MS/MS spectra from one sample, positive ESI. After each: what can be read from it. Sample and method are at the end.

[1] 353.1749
136.0518|26(C8H8O2+•)  151.0754|100(C9H11O2+)  163.0755|4(C10H11O2+ (loss of C12H14O2))  165.0911|11(C10H13O2+ (loss of C12H12O2))  215.1072|26(C14H15O2+ (loss of C8H10O2))
What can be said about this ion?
Ion formula C22H25O4+; adduct and structure open. tR 8.0 min.

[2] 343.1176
109.0282|40(C6H5O2+)  133.0648|25(C9H9O+)  135.0441|100(C8H7O2+)  137.0233|80(C7H5O3+)  155.0339|47(C7H7O4+ (loss of C12H12O2))  159.0805|41(C11H11O+ (loss of C8H8O5))  161.0599|16(C10H9O2+ (loss of C9H10O4))  189.0914|20(C12H13O2+ (loss of C7H6O4))  203.0706|15(C12H11O3+ (loss of C7H8O3))  241.0866|14(C15H13O3+ (loss of C4H6O3))
Best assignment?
Ion formula C19H19O6+; adduct and structure open. tR 7.8 min.

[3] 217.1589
91.0540|14(C7H7+ (loss of C8H14O))  105.0697|46(C8H9+ (loss of C7H12O))  117.0697|24(C9H9+ (loss of C6H12O))  119.0854|30(C9H11+ (loss of C6H10O))  131.0854|44(C10H11+ (loss of C5H10O))  143.0856|16(C11H11+ (loss of C4H10O))  144.0932|27(C11H12+•)  145.1012|17(C11H13+ (loss of C4H8O))  157.1013|22(C12H13+ (loss of C3H8O))  159.1168|100(C12H15+ (loss of C3H6O))
Identity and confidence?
Ion formula C15H21O+; adduct and structure open. tR 7.9 min.

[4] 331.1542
121.0649|13(C8H9O+)  125.0598|31(C7H9O2+)  133.0650|13(C9H9O+ (loss of C10H14O4))  150.0677|23(C9H10O2+•)  151.0755|22(C9H11O2+ (loss of C10H12O3))  153.0547|86(C8H9O3+ (loss of C11H14O2))  162.0677|56(C10H10O2+•)  165.0913|100(C10H13O2+ (loss of C9H10O3))  178.0991|18(C11H14O2+•)  193.0863|46(C11H13O3+ (loss of C8H10O2))
What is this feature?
Ion formula C19H23O5+; adduct and structure open. tR 8.0 min.

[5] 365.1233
67.0540|7(C5H7+)  95.0490|22(C6H7O+)  105.0333|100(C7H5O+)  123.0440|28(C7H7O2+)
Annotation?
Ion formula C18H21O8+; adduct and structure open. Likely class: Benzene and substituted derivatives. tR 7.8 min.

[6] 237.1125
55.9343|31  105.0698|25(C8H9+ (loss of C5H8O4))  121.0648|64(C8H9O+ (loss of C5H8O3))  135.0805|100(C9H11O+ (loss of C4H6O3))  137.0599|47(C8H9O2+ (loss of C5H8O2))  138.0678|22(C8H10O2+•)  146.0729|25(C10H10O+•)  163.0756|79(C10H11O2+ (loss of C3H6O2))  177.0915|15(C11H13O2+ (loss of C2H4O2))  195.1015|21(C11H15O3+ (loss of C2H2O))
Annotation?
Ion formula C13H17O4+; adduct and structure open. tR 7.9 min.

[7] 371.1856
121.0647|5(C8H9O+)  136.0518|13(C8H8O2+•)  151.0752|100(C9H11O2+)  163.0753|8(C10H11O2+)  165.0909|16(C10H13O2+)  172.0882|7  188.0831|29(C12H12O2+•)  203.1064|56(C13H15O2+ (loss of C9H12O3))  205.1220|6(C13H17O2+ (loss of C9H10O3))  215.1067|22(C14H15O2+ (loss of C8H12O3))
Best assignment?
Ion formula C22H27O5+; adduct and structure open. tR 8.0 min.

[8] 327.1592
131.0489|35(C9H7O+ (loss of C11H16O3))  135.0439|29(C8H7O2+ (loss of C12H16O2))  137.0597|75(C8H9O2+ (loss of C12H14O2))  139.0390|100(C7H7O3+ (loss of C13H16O))  143.0854|29(C11H11+ (loss of C9H12O4))  151.0754|70(C9H11O2+ (loss of C11H12O2))  159.0806|30(C11H11O+ (loss of C9H12O3))  171.0803|25(C12H11O+ (loss of C8H12O3))  188.0834|34(C12H12O2+•)  203.1067|20(C13H15O2+ (loss of C7H8O2))
What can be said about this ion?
Ion formula C20H23O4+; adduct and structure open. tR 8.2 min.

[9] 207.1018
91.0541|52(C7H7+ (loss of C5H8O3))  105.0697|77(C8H9+ (loss of C4H6O3))  107.0491|43(C7H7O+ (loss of C5H8O2))  133.0648|70(C9H9O+ (loss of C3H6O2))  137.0598|36(C8H9O2+ (loss of C4H6O))  147.0442|69(C9H7O2+ (loss of C3H8O))  148.0520|100(C9H8O2+•)  161.0599|55(C10H9O2+ (loss of C2H6O))  161.0962|33(C11H13O+ (loss of CH2O2))  189.0914|34(C12H13O2+ (loss of H2O))
Best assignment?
Ion formula C12H15O3+; adduct and structure open. tR 7.6 min.

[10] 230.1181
68.0493|19(C4H6N+ (loss of C10H10O2))  96.0442|43(C5H6NO+ (loss of C9H10O))  133.0646|36(C9H9O+ (loss of C5H7NO))  161.0598|100(C10H9O2+ (loss of C4H7N))
Best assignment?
C14H16NO2+; most likely C14H15NO2 as [M+H]+. No structure assigned. Likely class: Cinnamic acids and derivatives. tR 8.0 min.
Possible structures for C14H15NO2 [M+H]+ (probability): COc1ccc(C=CC(=O)N2CC=CC2)cc1 (in silico), p=10%; not listed, p=90%

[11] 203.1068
81.0696|27(C6H9+ (loss of C7H6O2))  95.0853|35(C7H11+ (loss of C6H4O2))  105.0696|52(C8H9+ (loss of C5H6O2))  119.0854|40(C9H11+ (loss of C4H4O2))  133.1011|28(C10H13+ (loss of C3H2O2))  145.0648|40(C10H9O+ (loss of C3H6O))  147.1168|29(C11H15+ (loss of C2O2))  172.0884|64(C12H12O+•)  173.0598|62(C11H9O2+ (loss of C2H6))  188.0832|100(C12H12O2+•)
Annotation?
Ion formula C13H15O2+; adduct and structure open. May be an in-source fragment of scan 7. tR 8.1 min.

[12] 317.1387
119.0494|9(C8H7O+ (loss of C10H14O4))  121.0648|6(C8H9O+ (loss of C10H12O4))  139.0393|9(C7H7O3+ (loss of C11H14O2))  147.0443|100(C9H7O2+ (loss of C9H14O3))  151.0757|12(C9H11O2+ (loss of C9H10O3))  153.0549|14(C8H9O3+ (loss of C10H12O2))  162.0678|10  165.0912|12(C10H13O2+ (loss of C8H8O3))  178.0993|18(C11H14O2+•)  179.0710|11(C10H11O3+ (loss of C8H10O2))
Which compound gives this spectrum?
C18H21O5+; most likely C18H20O5 as [M+H]+. No structure assigned. tR 7.8 min.
Possible structures for C18H20O5 [M+H]+ (probability): COc1ccc(C2Oc3cccc(OC)c3OC2C)cc1OC, p=15%; COC1=CC(=O)C2C(C)C(c3ccc(OC)c(OC)c3)C2C1=O, p=7%; COc1ccc(C2OC3=CC(=O)C(O)=CC3(C)C2C)cc1OC, p=5%; COc1cc2c(cc1O)C(C)C(c1ccc(OC)c(OC)c1)O2, p=5%; not listed, p=68%

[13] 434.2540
136.0521|19(C8H8O2+•)  139.0752|7(C8H11O2+)  151.0753|100(C9H11O2+)  165.0907|16(C10H13O2+)  174.1039|12(C12H14O+•)  188.0832|26(C12H12O2+•)  203.1065|100(C13H15O2+)  205.1222|55(C13H17O2+)  215.1067|23(C14H15O2+)  353.1751|7(C22H25O4+ (loss of C2H11NO2))
What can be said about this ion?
C24H36NO6+; most likely C24H32O6 as [M+NH4]+. No structure assigned. tR 8.1 min.

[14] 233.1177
128.0619|9  143.0862|8(C11H11+ (loss of C3H6O3))  145.0647|8(C10H9O+ (loss of C4H8O2))  157.0651|10(C11H9O+ (loss of C3H8O2))  159.0806|8(C11H11O+ (loss of C3H6O2))  172.0886|45(C12H12O+•)  173.0599|25(C11H9O2+ (loss of C3H8O))  188.0834|100(C12H12O2+•)  203.1069|37(C13H15O2+ (loss of CH2O))  215.1071|12(C14H15O2+ (loss of H2O))
Which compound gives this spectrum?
Ion formula C14H17O3+; adduct and structure open. Likely class: Naphthalenes. tR 8.1 min.

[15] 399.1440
117.0699|37(C9H9+)  131.0492|18(C9H7O+)  133.0284|56(C8H5O2+)  135.0441|31(C8H7O2+)  145.0649|15(C10H9O+)  153.0547|15(C8H9O3+)  161.0598|39(C10H9O2+)  165.0547|100(C9H9O3+)  175.0756|14(C11H11O2+)  177.0549|21(C10H9O3+)
Which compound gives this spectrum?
Ion formula C22H23O7+; adduct and structure open. tR 8.0 min.

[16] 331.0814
87.0434|5(C4H7O2+)  115.0579|5  129.1107|6  151.0751|8(C9H11O2+ (loss of C8H4O5))  165.0547|100(C9H9O3+ (loss of C8H6O4))  271.0563|8  285.8539|5  291.7874|5  316.0552|12  317.0596|9
Best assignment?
Ion formula C17H15O7+; adduct and structure open. tR 7.6 min.

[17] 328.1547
105.0696|11(C8H9+)  117.0333|14(C8H5O+)  135.0803|78(C9H11O+ (loss of C10H11NO3))  145.0284|92(C9H5O2+ (loss of C10H17NO2))  149.0598|5(C9H9O2+ (loss of C10H13NO2))  177.0548|100(C10H9O3+ (loss of C9H13NO))
What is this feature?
Ion formula C19H22NO4+; adduct and structure open. Likely class: Phenols. tR 7.6 min.

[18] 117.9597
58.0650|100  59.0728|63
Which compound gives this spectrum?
Not annotated. tR 7.8 min.

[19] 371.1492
133.0645|61(C9H9O+)  151.0751|62(C9H11O2+)  161.0594|44(C10H9O2+)  162.0673|54(C10H10O2+•)  165.0908|75(C10H13O2+)  179.0701|56(C10H11O3+ (loss of C11H12O3))  193.0857|47(C11H13O3+ (loss of C10H10O3))  283.0969|57(C17H15O4+ (loss of C4H8O2))  315.1229|90(C18H19O5+ (loss of C3H4O))  330.1461|100(C19H22O5+•)
Best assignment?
Ion formula C21H23O6+; adduct and structure open. tR 7.7 min.

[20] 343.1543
107.0490|28(C7H7O+)  119.0491|45(C8H7O+)  137.0597|59(C8H9O2+)  147.0441|100(C9H7O2+ (loss of C11H16O3))  151.0753|30(C9H11O2+ (loss of C11H12O3))  159.0805|38(C11H11O+ (loss of C9H12O4))  165.0547|33(C9H9O3+ (loss of C11H14O2))  165.0911|34(C10H13O2+ (loss of C10H10O3))  187.0757|32(C12H11O2+ (loss of C8H12O3))  302.1158|32
Identity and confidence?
Ion formula C20H23O5+; adduct and structure open. tR 7.7 min.

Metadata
Species: Piper
MS platform: Orbitrap ID-X
Preparation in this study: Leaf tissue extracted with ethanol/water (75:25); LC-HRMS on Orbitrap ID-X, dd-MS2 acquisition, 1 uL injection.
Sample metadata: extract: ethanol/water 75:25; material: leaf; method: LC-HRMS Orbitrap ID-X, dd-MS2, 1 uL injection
Title: Piper Plants LC-HRMS Screening
